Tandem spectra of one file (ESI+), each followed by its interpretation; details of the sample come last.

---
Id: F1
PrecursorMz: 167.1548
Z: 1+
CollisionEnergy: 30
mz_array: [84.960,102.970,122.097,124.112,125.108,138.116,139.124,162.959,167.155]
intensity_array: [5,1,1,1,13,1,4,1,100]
The ion is C10H19N2+. Eluted at 13.0 min.
Annotated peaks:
- 122.097 C8H12N+
- 124.112 C8H14N+
- 125.108 C7H13N2+
- 139.124 C8H15N2+
- 167.155 C10H19N2+ (precursor)

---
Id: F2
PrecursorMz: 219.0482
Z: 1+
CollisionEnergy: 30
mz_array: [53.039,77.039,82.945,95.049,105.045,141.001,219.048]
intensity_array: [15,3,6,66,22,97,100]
Likely formula C12H10O2S ([M+H]+, ion C12H11O2S+). Class: Benzene and substituted derivatives. Eluted at 13.0 min.
Annotated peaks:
- 53.039 C4H5+
- 95.049 C6H7O+
- 141.001 C6H5O2S+
- 219.048 C12H11O2S+ (precursor)
Candidates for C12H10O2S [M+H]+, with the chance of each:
- Diphenylsulfone, O=S(=O)(c1ccccc1)c1ccccc1: 0.47
- something else: 0.53

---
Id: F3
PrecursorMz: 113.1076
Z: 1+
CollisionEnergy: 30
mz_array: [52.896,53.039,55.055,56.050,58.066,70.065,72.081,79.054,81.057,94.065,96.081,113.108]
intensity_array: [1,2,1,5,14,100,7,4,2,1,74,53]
The ion is C6H13N2+. Eluted at 13.0 min.
Annotated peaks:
- 56.050 C3H6N+
- 58.066 C3H8N+
- 70.065 C4H8N+
- 72.081 C4H10N+
- 96.081 C6H10N+
- 113.108 C6H13N2+ (precursor)

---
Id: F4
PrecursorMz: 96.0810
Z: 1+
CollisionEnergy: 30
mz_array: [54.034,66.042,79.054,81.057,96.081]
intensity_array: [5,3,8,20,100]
Likely formula C6H9N ([M+H]+, ion C6H10N+). Eluted at 13.0 min.
Annotated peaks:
- 54.034 C3H4N+
- 79.054 C6H7+
- 96.081 C6H10N+ (precursor)
Candidates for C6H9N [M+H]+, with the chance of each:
- 2,5-Dimethyl-1H-pyrrole, Cc1ccc(C)[nH]1: 0.47
- 2,4-dimethyl-1H-pyrrole, Cc1c[nH]c(C)c1: 0.06
- 2,3-dimethyl-1H-pyrrole, Cc1cc[nH]c1C: 0.05
- 3,4-dimethyl-1H-pyrrole, Cc1c[nH]cc1C: 0.03
- something else: 0.39

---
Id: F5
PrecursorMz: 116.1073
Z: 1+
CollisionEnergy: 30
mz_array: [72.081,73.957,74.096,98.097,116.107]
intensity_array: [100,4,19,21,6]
The ion is C6H14NO+. Eluted at 13.0 min.
Annotated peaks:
- 72.081 C4H10N+
- 74.096 C4H12N+
- 98.097 C6H12N+
- 116.107 C6H14NO+ (precursor)

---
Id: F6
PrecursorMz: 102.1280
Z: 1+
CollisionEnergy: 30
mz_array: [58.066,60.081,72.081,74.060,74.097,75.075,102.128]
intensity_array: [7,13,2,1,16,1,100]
The ion is C6H16N+. Class: Organonitrogen compounds. Eluted at 13.0 min.
Annotated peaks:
- 58.066 C3H8N+
- 60.081 C3H10N+
- 72.081 C4H10N+
- 74.097 C4H12N+
- 102.128 C6H16N+ (precursor)

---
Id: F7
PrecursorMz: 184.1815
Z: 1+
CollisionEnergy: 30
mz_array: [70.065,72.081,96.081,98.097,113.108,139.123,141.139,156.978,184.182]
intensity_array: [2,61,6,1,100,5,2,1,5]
The ion is C10H22N3+. Eluted at 13.0 min.
Annotated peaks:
- 72.081 C4H10N+
- 96.081 C6H10N+
- 113.108 C6H13N2+
- 139.123 C8H15N2+
- 184.182 C10H22N3+ (precursor)

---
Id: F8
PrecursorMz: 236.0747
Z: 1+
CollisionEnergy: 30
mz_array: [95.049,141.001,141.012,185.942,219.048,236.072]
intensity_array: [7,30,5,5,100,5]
[M+NH4]+ of C12H10O2S: Diphenylsulfone, O=S(=O)(c1ccccc1)c1ccccc1. Class: Benzene and substituted derivatives. Eluted at 13.0 min.
Annotated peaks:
- 95.049 C6H7O+
- 141.001 C6H5O2S+ from *S(=O)(=O)c1ccccc1
- 219.048 C12H11O2S+
Candidates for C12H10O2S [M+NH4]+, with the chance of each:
- Diphenylsulfone, O=S(=O)(c1ccccc1)c1ccccc1: 0.95
- something else: 0.05

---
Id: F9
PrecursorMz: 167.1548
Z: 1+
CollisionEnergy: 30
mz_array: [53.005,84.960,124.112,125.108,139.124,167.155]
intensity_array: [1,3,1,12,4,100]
The ion is C10H19N2+. Eluted at 13.0 min.
Annotated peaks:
- 124.112 C8H14N+
- 125.108 C7H13N2+
- 139.124 C8H15N2+
- 167.155 C10H19N2+ (precursor)

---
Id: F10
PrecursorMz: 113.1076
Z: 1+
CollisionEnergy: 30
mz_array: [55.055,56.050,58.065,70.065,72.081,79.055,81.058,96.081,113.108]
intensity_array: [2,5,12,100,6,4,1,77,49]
The ion is C6H13N2+. Eluted at 13.0 min.
Annotated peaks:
- 56.050 C3H6N+
- 58.065 C3H8N+
- 70.065 C4H8N+
- 72.081 C4H10N+
- 96.081 C6H10N+
- 113.108 C6H13N2+ (precursor)

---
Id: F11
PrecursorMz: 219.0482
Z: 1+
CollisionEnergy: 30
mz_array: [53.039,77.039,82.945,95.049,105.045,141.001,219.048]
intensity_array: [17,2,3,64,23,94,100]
Likely formula C12H10O2S ([M+H]+, ion C12H11O2S+). Class: Benzene and substituted derivatives. Eluted at 13.1 min.
Annotated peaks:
- 53.039 C4H5+
- 95.049 C6H7O+
- 141.001 C6H5O2S+
- 219.048 C12H11O2S+ (precursor)
Candidates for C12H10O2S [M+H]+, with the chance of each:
- Diphenylsulfone, O=S(=O)(c1ccccc1)c1ccccc1: 0.47
- something else: 0.53

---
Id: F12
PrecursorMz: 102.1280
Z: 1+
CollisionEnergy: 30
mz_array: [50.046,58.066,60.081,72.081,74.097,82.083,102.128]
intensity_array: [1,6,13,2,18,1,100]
The ion is C6H16N+. Class: Organonitrogen compounds. Eluted at 13.1 min.
Annotated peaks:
- 58.066 C3H8N+
- 60.081 C3H10N+
- 72.081 C4H10N+
- 74.097 C4H12N+
- 102.128 C6H16N+ (precursor)

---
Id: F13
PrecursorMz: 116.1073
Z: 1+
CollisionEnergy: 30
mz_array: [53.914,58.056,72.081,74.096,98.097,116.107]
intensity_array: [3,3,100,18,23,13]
The ion is C6H14NO+. Eluted at 13.1 min.
Annotated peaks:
- 72.081 C4H10N+
- 74.096 C4H12N+
- 98.097 C6H12N+
- 116.107 C6H14NO+ (precursor)

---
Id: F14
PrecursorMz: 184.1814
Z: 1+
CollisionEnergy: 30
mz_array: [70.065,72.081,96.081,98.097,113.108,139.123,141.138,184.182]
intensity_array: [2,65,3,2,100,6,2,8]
The ion is C10H22N3+. Eluted at 13.1 min.
Annotated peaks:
- 72.081 C4H10N+
- 113.108 C6H13N2+
- 139.123 C8H15N2+
- 184.182 C10H22N3+ (precursor)

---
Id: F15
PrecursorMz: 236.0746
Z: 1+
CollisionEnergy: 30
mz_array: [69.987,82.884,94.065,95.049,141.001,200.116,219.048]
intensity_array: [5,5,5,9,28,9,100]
[M+NH4]+ of C12H10O2S: Diphenylsulfone, O=S(=O)(c1ccccc1)c1ccccc1. Class: Benzene and substituted derivatives. Eluted at 13.1 min.
Annotated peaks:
- 95.049 C6H7O+
- 141.001 C6H5O2S+ from *S(=O)(=O)c1ccccc1
- 219.048 C12H11O2S+
Candidates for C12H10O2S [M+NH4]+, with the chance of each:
- Diphenylsulfone, O=S(=O)(c1ccccc1)c1ccccc1: 0.94
- something else: 0.06

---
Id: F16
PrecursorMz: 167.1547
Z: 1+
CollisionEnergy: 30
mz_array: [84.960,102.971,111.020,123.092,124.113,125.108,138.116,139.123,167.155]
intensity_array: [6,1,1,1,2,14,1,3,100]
The ion is C10H19N2+. Eluted at 13.1 min.
Annotated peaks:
- 123.092 C7H11N2+
- 124.113 C8H14N+
- 125.108 C7H13N2+
- 139.123 C8H15N2+
- 167.155 C10H19N2+ (precursor)

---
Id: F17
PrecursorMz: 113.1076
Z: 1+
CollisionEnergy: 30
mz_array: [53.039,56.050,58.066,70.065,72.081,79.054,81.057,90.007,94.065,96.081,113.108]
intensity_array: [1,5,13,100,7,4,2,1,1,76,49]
The ion is C6H13N2+. Eluted at 13.1 min.
Annotated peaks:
- 56.050 C3H6N+
- 58.066 C3H8N+
- 70.065 C4H8N+
- 72.081 C4H10N+
- 96.081 C6H10N+
- 113.108 C6H13N2+ (precursor)

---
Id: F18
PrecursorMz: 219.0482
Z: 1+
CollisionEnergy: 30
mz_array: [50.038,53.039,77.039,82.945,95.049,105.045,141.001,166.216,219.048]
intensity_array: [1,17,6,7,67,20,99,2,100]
Likely formula C12H10O2S ([M+H]+, ion C12H11O2S+). Class: Benzene and substituted derivatives. Eluted at 13.1 min.
Annotated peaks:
- 53.039 C4H5+
- 77.039 C6H5+
- 95.049 C6H7O+
- 141.001 C6H5O2S+
- 219.048 C12H11O2S+ (precursor)
Candidates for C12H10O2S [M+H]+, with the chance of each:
- Diphenylsulfone, O=S(=O)(c1ccccc1)c1ccccc1: 0.47
- something else: 0.53

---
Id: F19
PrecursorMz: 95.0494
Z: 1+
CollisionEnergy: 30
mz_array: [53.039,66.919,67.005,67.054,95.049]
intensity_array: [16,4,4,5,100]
The ion is C6H7O+. Eluted at 13.1 min.
Annotated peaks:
- 53.039 C4H5+
- 67.054 C5H7+
- 95.049 C6H7O+ (precursor)
Candidates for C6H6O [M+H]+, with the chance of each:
- Phenol, Oc1ccccc1: 0.32
- bicyclo[2.2.0]hex-5-en-2-one, O=C1CC2C=CC12: 0.12
- hex-5-en-3-yn-2-one, C=CC#CC(C)=O: 0.06
- something else: 0.50

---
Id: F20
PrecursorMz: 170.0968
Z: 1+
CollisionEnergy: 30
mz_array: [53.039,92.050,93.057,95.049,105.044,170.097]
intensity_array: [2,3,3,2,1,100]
The ion is C12H12N+. Class: Benzene and substituted derivatives. Eluted at 13.1 min.
Annotated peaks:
- 53.039 C4H5+
- 92.050 C6H6N+
- 93.057 C6H7N+•
- 170.097 C12H12N+ (precursor)

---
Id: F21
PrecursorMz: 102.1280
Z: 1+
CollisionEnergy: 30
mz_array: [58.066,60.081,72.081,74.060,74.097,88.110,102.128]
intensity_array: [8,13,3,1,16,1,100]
The ion is C6H16N+. Class: Organonitrogen compounds. Eluted at 13.1 min.
Annotated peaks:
- 58.066 C3H8N+
- 60.081 C3H10N+
- 72.081 C4H10N+
- 74.097 C4H12N+
- 102.128 C6H16N+ (precursor)

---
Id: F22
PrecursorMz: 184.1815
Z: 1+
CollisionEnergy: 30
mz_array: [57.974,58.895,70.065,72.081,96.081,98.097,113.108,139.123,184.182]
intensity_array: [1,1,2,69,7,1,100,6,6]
The ion is C10H22N3+. Eluted at 13.1 min.
Annotated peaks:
- 72.081 C4H10N+
- 96.081 C6H10N+
- 113.108 C6H13N2+
- 139.123 C8H15N2+
- 184.182 C10H22N3+ (precursor)

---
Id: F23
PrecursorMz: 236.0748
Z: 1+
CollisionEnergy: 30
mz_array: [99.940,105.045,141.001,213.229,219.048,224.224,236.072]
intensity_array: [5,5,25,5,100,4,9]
[M+NH4]+ of C12H10O2S: Diphenylsulfone, O=S(=O)(c1ccccc1)c1ccccc1, or an isomer much like it. Class: Benzene and substituted derivatives. Eluted at 13.1 min.
Annotated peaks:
- 141.001 C6H5O2S+
- 219.048 C12H11O2S+
- 236.072 C12H14NO2S+ (precursor)
Candidates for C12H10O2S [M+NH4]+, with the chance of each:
- Diphenylsulfone, O=S(=O)(c1ccccc1)c1ccccc1: 0.48
- something else: 0.52

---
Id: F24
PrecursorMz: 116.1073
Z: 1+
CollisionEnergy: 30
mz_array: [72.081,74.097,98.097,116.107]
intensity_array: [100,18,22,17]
The ion is C6H14NO+. Eluted at 13.1 min.
Annotated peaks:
- 72.081 C4H10N+
- 74.097 C4H12N+
- 98.097 C6H12N+
- 116.107 C6H14NO+ (precursor)

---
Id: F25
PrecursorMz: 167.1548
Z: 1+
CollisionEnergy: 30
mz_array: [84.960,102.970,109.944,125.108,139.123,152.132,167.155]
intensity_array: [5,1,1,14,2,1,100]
The ion is C10H19N2+. Eluted at 13.1 min.
Annotated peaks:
- 125.108 C7H13N2+
- 139.123 C8H15N2+
- 167.155 C10H19N2+ (precursor)

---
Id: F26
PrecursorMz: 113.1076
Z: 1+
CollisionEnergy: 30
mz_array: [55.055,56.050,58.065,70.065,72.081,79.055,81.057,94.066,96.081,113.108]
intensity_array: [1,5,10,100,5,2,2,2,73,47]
The ion is C6H13N2+. Eluted at 13.2 min.
Annotated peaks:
- 56.050 C3H6N+
- 58.065 C3H8N+
- 70.065 C4H8N+
- 72.081 C4H10N+
- 96.081 C6H10N+
- 113.108 C6H13N2+ (precursor)

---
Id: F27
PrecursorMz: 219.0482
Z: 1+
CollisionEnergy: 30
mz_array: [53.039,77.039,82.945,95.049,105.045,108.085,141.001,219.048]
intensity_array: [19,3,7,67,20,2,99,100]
Likely formula C12H10O2S ([M+H]+, ion C12H11O2S+). Class: Benzene and substituted derivatives. Eluted at 13.2 min.
Annotated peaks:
- 53.039 C4H5+
- 95.049 C6H7O+
- 141.001 C6H5O2S+
- 219.048 C12H11O2S+ (precursor)
Candidates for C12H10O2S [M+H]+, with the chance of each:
- Diphenylsulfone, O=S(=O)(c1ccccc1)c1ccccc1: 0.47
- something else: 0.53

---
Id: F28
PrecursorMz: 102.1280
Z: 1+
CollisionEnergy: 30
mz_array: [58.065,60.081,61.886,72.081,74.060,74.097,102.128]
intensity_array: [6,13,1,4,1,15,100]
The ion is C6H16N+. Class: Organonitrogen compounds. Eluted at 13.2 min.
Annotated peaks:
- 58.065 C3H8N+
- 60.081 C3H10N+
- 72.081 C4H10N+
- 74.097 C4H12N+
- 102.128 C6H16N+ (precursor)

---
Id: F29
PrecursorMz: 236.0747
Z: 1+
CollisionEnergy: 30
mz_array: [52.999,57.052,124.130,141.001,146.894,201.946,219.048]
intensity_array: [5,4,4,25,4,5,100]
The ion is C12H14NO2S+. Eluted at 13.2 min.
Annotated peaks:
- 141.001 C6H5O2S+
- 219.048 C12H11O2S+

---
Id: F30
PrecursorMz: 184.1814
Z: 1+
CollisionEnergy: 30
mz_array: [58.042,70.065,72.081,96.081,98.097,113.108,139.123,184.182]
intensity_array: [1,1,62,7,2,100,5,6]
The ion is C10H22N3+. Eluted at 13.2 min.
Annotated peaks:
- 72.081 C4H10N+
- 96.081 C6H10N+
- 113.108 C6H13N2+
- 139.123 C8H15N2+
- 184.182 C10H22N3+ (precursor)

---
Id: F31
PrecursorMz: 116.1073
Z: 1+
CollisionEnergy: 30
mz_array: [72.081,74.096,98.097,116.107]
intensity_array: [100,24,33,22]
The ion is C6H14NO+. Eluted at 13.2 min.
Annotated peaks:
- 72.081 C4H10N+
- 74.096 C4H12N+
- 98.097 C6H12N+
- 116.107 C6H14NO+ (precursor)

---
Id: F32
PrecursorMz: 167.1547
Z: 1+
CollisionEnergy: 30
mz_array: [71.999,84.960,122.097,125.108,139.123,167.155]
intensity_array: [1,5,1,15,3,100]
The ion is C10H19N2+. Eluted at 13.2 min.
Annotated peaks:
- 122.097 C8H12N+
- 125.108 C7H13N2+
- 139.123 C8H15N2+
- 167.155 C10H19N2+ (precursor)

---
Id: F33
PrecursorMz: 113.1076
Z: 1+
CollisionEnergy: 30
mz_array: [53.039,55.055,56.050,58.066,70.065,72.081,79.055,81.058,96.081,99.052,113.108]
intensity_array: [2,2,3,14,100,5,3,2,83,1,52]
The ion is C6H13N2+. Eluted at 13.2 min.
Annotated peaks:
- 58.066 C3H8N+
- 70.065 C4H8N+
- 72.081 C4H10N+
- 96.081 C6H10N+
- 113.108 C6H13N2+ (precursor)

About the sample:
Acquired on: Thermo Q Exactive Plus Orbitrap
Method: HILIC, positive mode
Run type: pooled QC
Sample: material: Jejunum
Title: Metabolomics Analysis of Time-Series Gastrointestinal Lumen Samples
